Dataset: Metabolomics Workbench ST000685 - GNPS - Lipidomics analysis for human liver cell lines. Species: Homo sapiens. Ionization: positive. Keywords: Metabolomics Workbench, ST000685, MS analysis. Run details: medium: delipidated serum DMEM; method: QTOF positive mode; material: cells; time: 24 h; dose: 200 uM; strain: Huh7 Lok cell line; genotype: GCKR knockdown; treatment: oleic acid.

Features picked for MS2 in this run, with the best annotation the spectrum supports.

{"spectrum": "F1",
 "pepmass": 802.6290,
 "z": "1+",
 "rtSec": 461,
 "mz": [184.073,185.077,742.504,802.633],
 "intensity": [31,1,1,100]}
[M+H]+ of PC 37:1, C45H88NO8P (rule-based lipid annotation).

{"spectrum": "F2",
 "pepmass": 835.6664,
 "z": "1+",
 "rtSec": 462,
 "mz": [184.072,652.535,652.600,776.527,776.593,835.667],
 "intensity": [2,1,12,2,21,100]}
[M+Na]+ of SM 42:2;O2, C47H93N2O6P. (p = 0.95)

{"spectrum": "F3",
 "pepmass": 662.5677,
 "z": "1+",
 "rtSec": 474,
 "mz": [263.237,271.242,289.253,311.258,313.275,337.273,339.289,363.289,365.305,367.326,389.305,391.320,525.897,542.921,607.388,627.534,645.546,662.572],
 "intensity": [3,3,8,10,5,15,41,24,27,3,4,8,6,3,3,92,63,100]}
C41H76NO5+; most likely C41H72O5 as [M+NH4]+. No structure assigned. Likely class: Glycerolipids. (p = 0.97)

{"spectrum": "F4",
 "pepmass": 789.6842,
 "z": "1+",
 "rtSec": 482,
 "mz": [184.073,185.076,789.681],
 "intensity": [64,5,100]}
[M+H]+ of SM 40:0;O2, C45H93N2O6P. (p = 1.00)

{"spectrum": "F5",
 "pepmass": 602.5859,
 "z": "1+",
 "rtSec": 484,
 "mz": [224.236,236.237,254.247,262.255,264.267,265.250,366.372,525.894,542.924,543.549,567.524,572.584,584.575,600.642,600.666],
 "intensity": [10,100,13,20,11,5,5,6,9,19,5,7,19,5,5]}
Main product ions: 584.575 C40H74NO+, 543.549 C38H71O+, 264.267 C18H34N+, 254.247 C16H32NO+, 236.237 C16H30N+, 224.236 C15H30N+. The ion is C40H76NO2+. (p = 0.99)

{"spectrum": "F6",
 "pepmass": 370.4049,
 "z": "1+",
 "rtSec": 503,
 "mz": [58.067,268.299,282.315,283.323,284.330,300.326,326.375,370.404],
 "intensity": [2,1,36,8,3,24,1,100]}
Main product ions: 300.326 C19H42NO+, 284.330 C19H42N+, 282.315 C19H40N+. The ion is C24H52NO+. Likely class: Organonitrogen compounds. (p = 0.99)

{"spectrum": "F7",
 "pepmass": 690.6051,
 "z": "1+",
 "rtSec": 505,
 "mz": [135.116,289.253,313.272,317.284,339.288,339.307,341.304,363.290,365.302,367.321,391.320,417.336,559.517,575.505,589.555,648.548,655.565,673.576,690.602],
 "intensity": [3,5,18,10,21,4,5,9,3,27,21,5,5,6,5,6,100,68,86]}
Peaks explained: 673.576 C43H77O5+, 655.565 C43H75O4+. Level 3: DG 40:4 | C43H76O5 | [M+NH4]+. Sum composition; the individual chains are not resolved.

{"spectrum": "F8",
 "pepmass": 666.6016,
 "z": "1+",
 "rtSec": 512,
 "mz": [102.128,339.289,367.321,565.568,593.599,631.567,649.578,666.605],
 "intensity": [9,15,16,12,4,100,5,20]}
Assigned ions: 631.567 C41H75O4+, 367.321 C23H43O3+, 339.289 C21H39O3+. C41H80NO5+; most likely C41H76O5 as [M+NH4]+. No structure assigned. (p = 0.97)

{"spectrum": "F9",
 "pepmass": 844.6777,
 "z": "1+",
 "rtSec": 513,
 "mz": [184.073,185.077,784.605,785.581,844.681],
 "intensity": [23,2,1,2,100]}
Level 3: PC 40:1 | C48H94NO8P | [M+H]+.

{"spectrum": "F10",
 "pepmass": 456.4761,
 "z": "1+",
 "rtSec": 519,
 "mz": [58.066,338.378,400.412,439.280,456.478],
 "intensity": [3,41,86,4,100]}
Assigned ions: 400.412 C25H54NO2+, 338.378 C23H48N+. The ion is C29H62NO2+. (p = 0.97)

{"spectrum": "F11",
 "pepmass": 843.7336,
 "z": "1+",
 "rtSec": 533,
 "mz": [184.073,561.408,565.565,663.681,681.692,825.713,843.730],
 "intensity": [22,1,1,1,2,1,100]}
SM 44:1;O2, C49H99N2O6P, [M+H]+; sphingomyelin by its class-specific fragments.

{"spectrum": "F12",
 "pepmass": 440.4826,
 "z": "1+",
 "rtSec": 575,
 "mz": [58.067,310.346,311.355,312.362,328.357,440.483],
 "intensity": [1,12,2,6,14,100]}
Assigned ions: 328.357 C21H46NO+, 310.346 C21H44N+. The ion is C29H62NO+. (p = 1.00)

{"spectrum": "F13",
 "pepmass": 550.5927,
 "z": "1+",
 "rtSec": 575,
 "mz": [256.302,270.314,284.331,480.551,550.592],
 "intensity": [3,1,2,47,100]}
Fragment formulas: 480.551 C33H70N+, 284.331 C19H42N+. The ion is C37H76NO+. (p = 0.92)

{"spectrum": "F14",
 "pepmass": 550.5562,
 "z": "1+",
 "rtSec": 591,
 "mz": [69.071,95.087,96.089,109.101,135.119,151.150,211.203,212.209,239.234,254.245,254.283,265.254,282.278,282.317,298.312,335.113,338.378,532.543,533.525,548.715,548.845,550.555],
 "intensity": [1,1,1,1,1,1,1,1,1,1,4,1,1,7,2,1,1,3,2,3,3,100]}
The ion is C36H72NO2+. (p = 0.96).
Structure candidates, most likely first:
  1-O-(9Z)-octadecenyl (9Z)-octadecenoate, CCCCCCCCC=CCCCCCCCCOC(=O)CCCCCCCC=CCCCCCCCC as [M+NH4]+: 0.09
  N-(18-hydroxyoctadecyl)octadec-9-enamide, CCCCCCCCC=CCCCCCCCC(=O)NCCCCCCCCCCCCCCCCCCO as [M+H]+: 0.06
  18-hydroxy-N-octadecyloctadec-9-enamide, CCCCCCCCCCCCCCCCCCNC(=O)CCCCCCCC=CCCCCCCCCO as [M+H]+: 0.05
  none of these: 0.80

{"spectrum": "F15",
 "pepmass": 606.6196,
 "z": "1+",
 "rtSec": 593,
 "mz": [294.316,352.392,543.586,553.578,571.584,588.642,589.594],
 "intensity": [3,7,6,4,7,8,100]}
The ion is C40H80NO2+. (p = 0.97)

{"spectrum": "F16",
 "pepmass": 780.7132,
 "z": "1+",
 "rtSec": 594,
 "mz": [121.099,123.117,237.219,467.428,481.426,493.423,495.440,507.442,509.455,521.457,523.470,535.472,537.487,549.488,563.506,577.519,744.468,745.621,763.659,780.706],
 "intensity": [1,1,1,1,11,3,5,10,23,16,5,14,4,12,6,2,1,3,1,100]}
C48H94NO6+; most likely C48H90O6 as [M+NH4]+. No structure assigned. Likely class: Glycerolipids. (p = 0.97)

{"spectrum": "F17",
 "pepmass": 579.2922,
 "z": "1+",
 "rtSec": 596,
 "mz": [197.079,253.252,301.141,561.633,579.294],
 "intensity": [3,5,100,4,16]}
The ion is C32H44NaO8+. (p = 0.91)

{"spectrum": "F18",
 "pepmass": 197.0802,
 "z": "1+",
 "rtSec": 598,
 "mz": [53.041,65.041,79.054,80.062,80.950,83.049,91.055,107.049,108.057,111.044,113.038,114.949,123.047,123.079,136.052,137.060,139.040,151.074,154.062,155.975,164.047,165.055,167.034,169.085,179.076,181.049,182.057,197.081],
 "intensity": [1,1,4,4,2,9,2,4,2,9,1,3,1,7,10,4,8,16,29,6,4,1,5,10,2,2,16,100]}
The ion is C10H13O4+. (p = 1.00)

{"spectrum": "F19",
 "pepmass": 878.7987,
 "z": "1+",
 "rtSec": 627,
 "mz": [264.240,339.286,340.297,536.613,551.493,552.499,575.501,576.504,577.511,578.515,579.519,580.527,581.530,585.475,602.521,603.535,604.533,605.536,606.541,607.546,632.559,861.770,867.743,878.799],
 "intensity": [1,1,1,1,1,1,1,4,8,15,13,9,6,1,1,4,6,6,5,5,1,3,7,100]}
Assigned ions: 604.533 C38H70NO4+, 581.530 C40H69O2+, 580.527 C36H70NO4+, 578.515 C36H68NO4+. Formula only (level 4): ion C58H104NO4+; adduct uncertain.

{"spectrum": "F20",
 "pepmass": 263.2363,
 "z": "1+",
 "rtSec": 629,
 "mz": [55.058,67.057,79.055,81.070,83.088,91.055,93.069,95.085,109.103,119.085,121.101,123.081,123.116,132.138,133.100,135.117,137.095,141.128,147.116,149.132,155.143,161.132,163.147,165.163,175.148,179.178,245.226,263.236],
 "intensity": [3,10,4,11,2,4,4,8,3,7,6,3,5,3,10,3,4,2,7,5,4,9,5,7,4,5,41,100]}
Main product ions: 245.226 C18H29+, 133.100 C10H13+, 81.070 C6H9+. The ion is C18H31O+. Likely class: Fatty Acyls. (p = 1.00)

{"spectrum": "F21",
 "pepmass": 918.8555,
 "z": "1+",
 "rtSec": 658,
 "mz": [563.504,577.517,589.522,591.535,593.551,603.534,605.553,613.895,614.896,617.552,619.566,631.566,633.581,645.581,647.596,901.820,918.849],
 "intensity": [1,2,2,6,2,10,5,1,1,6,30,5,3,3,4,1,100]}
Best ion formula, uncertain: C58H112NO6+.

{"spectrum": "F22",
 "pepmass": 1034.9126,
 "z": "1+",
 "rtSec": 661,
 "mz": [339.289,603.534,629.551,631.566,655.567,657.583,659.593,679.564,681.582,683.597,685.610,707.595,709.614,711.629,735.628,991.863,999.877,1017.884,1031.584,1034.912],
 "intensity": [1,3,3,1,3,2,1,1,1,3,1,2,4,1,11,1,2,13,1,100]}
Fragments: 1017.884 C67H117O6+, 735.628 C49H83O4+. C67H120NO6+; most likely C67H116O6 as [M+NH4]+. No structure assigned. Likely class: Glycerolipids. (p = 0.95)

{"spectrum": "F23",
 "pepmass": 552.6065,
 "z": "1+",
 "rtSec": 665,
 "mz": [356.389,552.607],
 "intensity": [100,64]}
The ion is C37H78NO+. (p = 1.00)

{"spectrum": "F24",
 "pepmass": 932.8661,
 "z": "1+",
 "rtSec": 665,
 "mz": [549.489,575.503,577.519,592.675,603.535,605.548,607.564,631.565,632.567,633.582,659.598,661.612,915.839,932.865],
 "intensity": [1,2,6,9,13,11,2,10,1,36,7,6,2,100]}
Assigned ions: 633.582 C41H77O4+, 631.565 C41H75O4+, 605.548 C39H73O4+, 603.535 C39H71O4+. The ion is C59H114NO6+. (p = 1.00)
